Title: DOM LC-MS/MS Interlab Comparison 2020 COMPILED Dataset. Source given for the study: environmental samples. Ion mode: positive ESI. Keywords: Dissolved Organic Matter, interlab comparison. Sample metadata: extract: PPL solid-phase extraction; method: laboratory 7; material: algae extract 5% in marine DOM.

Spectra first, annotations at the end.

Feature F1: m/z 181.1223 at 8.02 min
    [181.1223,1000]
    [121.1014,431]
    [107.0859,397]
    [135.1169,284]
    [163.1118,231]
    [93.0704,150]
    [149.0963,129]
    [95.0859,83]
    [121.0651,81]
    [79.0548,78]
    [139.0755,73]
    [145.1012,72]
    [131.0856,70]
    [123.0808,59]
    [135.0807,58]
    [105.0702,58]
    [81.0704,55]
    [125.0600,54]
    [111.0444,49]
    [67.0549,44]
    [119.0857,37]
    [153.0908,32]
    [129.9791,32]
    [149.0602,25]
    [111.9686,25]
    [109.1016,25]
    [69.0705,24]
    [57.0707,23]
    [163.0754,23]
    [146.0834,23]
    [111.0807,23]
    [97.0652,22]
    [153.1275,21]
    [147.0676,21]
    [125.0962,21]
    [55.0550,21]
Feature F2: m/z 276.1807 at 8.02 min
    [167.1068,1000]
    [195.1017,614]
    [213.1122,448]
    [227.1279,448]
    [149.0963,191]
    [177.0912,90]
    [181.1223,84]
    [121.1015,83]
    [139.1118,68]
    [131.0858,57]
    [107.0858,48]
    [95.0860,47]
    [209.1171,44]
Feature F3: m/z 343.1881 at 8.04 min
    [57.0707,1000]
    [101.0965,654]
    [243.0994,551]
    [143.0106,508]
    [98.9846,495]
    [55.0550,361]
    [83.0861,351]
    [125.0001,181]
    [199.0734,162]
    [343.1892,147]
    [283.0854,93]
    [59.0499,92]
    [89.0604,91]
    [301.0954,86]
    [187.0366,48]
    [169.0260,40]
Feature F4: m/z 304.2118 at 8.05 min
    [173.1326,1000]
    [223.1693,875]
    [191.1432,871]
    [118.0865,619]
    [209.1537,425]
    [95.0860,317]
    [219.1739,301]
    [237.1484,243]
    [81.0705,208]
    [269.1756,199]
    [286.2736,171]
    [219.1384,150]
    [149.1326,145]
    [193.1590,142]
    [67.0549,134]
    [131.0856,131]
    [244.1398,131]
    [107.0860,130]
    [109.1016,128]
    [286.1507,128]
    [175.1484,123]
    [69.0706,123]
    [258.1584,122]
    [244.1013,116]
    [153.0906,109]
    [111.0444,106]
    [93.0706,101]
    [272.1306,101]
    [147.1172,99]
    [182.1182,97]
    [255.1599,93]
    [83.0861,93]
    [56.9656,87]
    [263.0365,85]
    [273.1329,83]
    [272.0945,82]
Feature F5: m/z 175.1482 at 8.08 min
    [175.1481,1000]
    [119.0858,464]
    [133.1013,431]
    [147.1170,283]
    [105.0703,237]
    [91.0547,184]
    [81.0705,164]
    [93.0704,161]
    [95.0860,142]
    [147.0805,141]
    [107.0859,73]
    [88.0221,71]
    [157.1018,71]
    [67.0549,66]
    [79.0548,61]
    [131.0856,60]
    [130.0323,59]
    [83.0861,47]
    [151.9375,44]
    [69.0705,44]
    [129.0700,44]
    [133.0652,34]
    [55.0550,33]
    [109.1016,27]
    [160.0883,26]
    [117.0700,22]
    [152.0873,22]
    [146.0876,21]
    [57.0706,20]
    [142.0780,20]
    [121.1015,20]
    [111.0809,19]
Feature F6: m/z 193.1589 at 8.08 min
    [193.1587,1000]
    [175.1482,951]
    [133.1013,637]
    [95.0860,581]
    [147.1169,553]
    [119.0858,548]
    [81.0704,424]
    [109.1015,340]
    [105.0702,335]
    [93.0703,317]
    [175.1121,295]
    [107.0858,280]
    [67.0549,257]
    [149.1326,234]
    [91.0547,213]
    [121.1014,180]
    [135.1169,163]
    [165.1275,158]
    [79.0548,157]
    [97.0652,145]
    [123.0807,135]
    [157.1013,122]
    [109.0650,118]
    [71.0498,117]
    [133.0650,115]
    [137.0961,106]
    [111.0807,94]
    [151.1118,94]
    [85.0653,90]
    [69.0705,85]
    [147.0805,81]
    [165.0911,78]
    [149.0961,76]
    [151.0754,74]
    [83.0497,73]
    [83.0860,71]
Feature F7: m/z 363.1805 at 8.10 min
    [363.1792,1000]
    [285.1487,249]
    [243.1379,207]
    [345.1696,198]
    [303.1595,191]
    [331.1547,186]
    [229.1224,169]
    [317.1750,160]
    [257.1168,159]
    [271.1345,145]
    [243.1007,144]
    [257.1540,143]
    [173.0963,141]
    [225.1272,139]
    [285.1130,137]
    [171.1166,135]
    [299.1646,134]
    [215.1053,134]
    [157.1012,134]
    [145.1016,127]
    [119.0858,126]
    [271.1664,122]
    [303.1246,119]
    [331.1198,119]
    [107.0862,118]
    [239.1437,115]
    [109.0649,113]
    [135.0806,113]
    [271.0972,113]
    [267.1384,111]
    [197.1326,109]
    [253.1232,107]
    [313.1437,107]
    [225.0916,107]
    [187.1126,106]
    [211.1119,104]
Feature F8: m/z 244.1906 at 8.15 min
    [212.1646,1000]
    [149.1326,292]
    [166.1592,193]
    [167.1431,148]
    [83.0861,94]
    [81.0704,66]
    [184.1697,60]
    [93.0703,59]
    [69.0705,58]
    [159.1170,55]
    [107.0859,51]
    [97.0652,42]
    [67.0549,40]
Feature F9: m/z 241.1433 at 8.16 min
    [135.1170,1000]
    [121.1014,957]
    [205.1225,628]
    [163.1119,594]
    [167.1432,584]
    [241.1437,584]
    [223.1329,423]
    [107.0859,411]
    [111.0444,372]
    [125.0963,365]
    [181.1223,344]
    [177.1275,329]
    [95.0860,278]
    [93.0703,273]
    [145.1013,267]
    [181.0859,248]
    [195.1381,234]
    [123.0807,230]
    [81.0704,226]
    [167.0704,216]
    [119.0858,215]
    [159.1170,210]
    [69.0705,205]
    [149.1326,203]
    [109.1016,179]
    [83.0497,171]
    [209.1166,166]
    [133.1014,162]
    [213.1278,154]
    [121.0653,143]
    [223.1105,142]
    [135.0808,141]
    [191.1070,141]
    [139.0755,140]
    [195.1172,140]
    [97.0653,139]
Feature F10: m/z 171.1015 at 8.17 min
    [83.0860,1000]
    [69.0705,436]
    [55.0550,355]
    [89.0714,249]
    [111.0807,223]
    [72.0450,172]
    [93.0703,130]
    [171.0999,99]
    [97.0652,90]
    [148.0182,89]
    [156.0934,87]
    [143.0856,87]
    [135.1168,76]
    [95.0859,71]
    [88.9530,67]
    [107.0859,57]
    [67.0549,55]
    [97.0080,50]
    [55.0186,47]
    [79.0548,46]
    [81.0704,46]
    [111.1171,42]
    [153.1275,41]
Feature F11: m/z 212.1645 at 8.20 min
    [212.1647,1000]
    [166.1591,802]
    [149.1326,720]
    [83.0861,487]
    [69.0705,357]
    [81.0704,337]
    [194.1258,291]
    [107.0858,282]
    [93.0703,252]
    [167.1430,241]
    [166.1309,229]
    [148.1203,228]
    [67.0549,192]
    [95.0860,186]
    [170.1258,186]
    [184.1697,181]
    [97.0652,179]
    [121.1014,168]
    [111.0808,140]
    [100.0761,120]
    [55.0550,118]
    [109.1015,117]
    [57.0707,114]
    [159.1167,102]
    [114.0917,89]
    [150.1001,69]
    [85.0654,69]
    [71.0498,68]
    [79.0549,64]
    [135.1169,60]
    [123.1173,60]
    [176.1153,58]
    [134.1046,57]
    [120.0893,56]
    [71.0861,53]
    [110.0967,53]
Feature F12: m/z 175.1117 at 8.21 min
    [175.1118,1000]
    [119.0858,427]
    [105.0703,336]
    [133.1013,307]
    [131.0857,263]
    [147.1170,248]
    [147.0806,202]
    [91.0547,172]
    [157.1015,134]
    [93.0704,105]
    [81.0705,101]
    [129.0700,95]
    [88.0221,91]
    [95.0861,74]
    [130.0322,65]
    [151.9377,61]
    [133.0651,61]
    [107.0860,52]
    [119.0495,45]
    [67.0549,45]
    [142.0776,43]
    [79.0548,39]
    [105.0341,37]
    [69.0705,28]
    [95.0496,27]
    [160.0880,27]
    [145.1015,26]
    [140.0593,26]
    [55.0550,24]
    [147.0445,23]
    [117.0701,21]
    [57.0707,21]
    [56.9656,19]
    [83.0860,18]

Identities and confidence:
F1 (181.1223): The ion is C11H17O2+. Class: Benzofurans.
F2 (276.1807): C13H26NO5+; most likely C13H22O5 as [M+NH4]+. No structure assigned. Estimated probability 1.00.
Structure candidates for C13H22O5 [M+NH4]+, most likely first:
- 0.43 dimethyl 4-oxoundecanedioate, COC(=O)CCCCCCC(=O)CCC(=O)OC
- 0.09 dimethyl 6-oxoundecanedioate, COC(=O)CCCCC(=O)CCCCC(=O)OC
- 0.06 dimethyl 5-oxoundecanedioate, COC(=O)CCCCCC(=O)CCCC(=O)OC
- 0.06 dimethyl 2-(4-oxobutyl)heptanedioate, COC(=O)CCCCC(CCCC=O)C(=O)OC
- 0.36 other
F3 (343.1881): C14H32O7P+; most likely C14H31O7P as [M+H]+. No structure assigned.
Structure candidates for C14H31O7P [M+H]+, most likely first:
- 0.30 bis(2-butoxyethyl) 2-hydroxyethyl phosphate, CCCCOCCOP(=O)(OCCO)OCCOCCCC
- 0.11 CCCCOCCOCCOP(=O)(O)OCCOCCCC (in silico)
- 0.59 other
F4 (304.2118): The ion is C15H30NO5+.
F5 (175.1482): The ion is C13H19+. May be an in-source fragment. Estimated probability 1.00.
F6 (193.1589): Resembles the [M+H-2H2O]+ spectrum of 12-Hydroxy lauric acid (O=C(O)CCCCCCCCCCCO, m/z 181.1587); the precursor differs by +C. Ion formula C13H21O+. The scaffold is a hypothesis.
F7 (363.1805): C20H27O6+; most likely C20H26O6 as [M+H]+. No structure assigned.
F8 (244.1906): C13H26NO3+; most likely C13H25NO3 as [M+H]+. No structure assigned. Class: Fatty Acyls. Estimated probability 1.00.
F9 (241.1433): The ion is C13H21O4+.
F10 (171.1015): The ion is C9H15O3+.
F11 (212.1645): The ion is C12H22NO2+. Estimated probability 1.00.
F12 (175.1117): The ion is C12H15O+.
